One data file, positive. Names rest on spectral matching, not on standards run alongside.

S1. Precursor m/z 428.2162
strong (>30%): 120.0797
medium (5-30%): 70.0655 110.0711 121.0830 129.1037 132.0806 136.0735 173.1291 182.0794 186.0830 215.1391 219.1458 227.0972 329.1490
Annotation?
Ion C23H30N3O5+, likely [M+H]+ of C23H29N3O5; structure open. Eluted at 3.6 min.
Peaks:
70.0655 C4H8N+
110.0711 C5H8N3+
120.0797 C8H10N+
132.0806 C9H10N+
215.1391 C10H19N2O3+
329.1490 C18H21N2O4+ (loss of C5H9NO)
Ranked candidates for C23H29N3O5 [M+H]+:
Val-Phe-Tyr, CC(C)C(N)C(=O)NC(Cc1ccccc1)C(=O)NC(Cc1ccc(O)cc1)C(=O)O (55%)
Phe-Val-Tyr, CC(C)C(NC(=O)C(N)Cc1ccccc1)C(=O)NC(Cc1ccc(O)cc1)C(=O)O (15%)
none of these (30%)

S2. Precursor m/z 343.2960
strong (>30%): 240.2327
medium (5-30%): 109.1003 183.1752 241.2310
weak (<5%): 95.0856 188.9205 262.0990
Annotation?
The ion is C19H39N2O3+. Eluted at 5.6 min.
Peaks:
95.0856 C7H11+
109.1003 C8H13+
240.2327 C15H30NO+

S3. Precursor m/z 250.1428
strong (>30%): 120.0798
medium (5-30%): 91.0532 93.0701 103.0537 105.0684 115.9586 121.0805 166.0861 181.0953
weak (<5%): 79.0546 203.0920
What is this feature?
The ion is C14H20NO3+. Eluted at 4.8 min.
Peaks:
79.0546 C6H7+
91.0532 C7H7+
93.0701 C7H9+
103.0537 C8H7+
120.0798 C8H10N+
166.0861 C9H12NO2+ (loss of C5H8O)

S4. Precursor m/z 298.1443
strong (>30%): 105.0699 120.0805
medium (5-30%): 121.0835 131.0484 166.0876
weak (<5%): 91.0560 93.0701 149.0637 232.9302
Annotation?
Ion C18H20NO3+, likely [M+H]+ of C18H19NO3; structure open. Likely class: Carboxylic acids and derivatives. Eluted at 5.3 min.
Peaks:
93.0701 C7H9+
105.0699 C8H9+
120.0805 C8H10N+
131.0484 C9H7O+

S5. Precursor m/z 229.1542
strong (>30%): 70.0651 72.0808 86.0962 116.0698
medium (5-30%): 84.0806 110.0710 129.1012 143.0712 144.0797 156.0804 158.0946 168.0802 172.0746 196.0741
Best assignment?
Ion C11H21N2O3+, likely [M+H]+ of C11H20N2O3; structure open. Likely class: Carboxylic acids and derivatives. Eluted at 3.0 min.
Peaks:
70.0651 C4H8N+
72.0808 C4H10N+
84.0806 C5H10N+
86.0962 C5H12N+
116.0698 C5H10NO2+
129.1012 C6H13N2O+
144.0797 C10H10N+ (loss of CH11NO3)
Ranked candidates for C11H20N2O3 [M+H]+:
Leucylproline, CC(C)CC(N)C(=O)N1CCCC1C(=O)O (15%)
none of these (85%)

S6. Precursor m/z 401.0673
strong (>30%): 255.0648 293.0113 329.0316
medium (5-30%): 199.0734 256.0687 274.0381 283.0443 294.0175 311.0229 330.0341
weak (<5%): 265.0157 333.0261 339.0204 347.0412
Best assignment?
Not annotated. Eluted at 4.4 min.

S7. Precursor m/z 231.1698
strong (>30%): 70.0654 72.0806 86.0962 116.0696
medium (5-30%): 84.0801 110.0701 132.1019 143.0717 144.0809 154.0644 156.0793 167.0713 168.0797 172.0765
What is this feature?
Ion C11H23N2O3+, likely [M+H]+ of C11H22N2O3; structure open. Likely class: Carboxylic acids and derivatives. Eluted at 3.1 min.
Peaks:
70.0654 C4H8N+
72.0806 C4H10N+
84.0801 C5H10N+
86.0962 C5H12N+
116.0696 C5H10NO2+
132.1019 C6H14NO2+ (loss of C5H9NO)

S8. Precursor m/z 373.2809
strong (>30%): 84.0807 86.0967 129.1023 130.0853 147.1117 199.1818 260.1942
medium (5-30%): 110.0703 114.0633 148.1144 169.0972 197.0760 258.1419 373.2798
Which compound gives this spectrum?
isoleucylisoleucyllysine, C18H36N4O4, [M+H]+, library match (level 2). SMILES CCC(C)C(N)C(=O)NC(C(=O)NC(CCCCN)C(=O)O)C(C)CC A positional isomer or stereoisomer could give the same spectrum. Eluted at 2.8 min.
Peaks:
84.0807 C5H10N+
86.0967 C5H12N+
110.0703 C5H8N3+
129.1023 C6H13N2O+
130.0853 C6H12NO2+
147.1117 C6H15N2O2+
373.2798 C18H37N4O4+ (precursor)

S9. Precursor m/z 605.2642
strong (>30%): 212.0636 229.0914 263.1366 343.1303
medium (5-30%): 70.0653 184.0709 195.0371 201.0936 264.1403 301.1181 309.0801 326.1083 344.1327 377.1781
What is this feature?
Ion C26H37N8O9+, likely [M+H]+ of C26H36N8O9; structure open. Eluted at 3.4 min.
Peaks:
70.0653 C4H8N+
184.0709 C7H10N3O3+
326.1083 C12H16N5O6+
Ranked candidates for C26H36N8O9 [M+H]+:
NC(=O)CC(N)C(=O)NC(CC(N)=O)C(=O)NC(CC(N)=O)C(=O)N1CCCC1C(=O)NC(Cc1ccccc1)C(=O)O (in silico) (23%)
none of these (77%)

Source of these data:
Organism or sample type: Acinonyx jubatus
Acquired on: maXis
Material: feces
Health: healthy
Time: DAY 20
Method: C18 positive ESI maXis
Project: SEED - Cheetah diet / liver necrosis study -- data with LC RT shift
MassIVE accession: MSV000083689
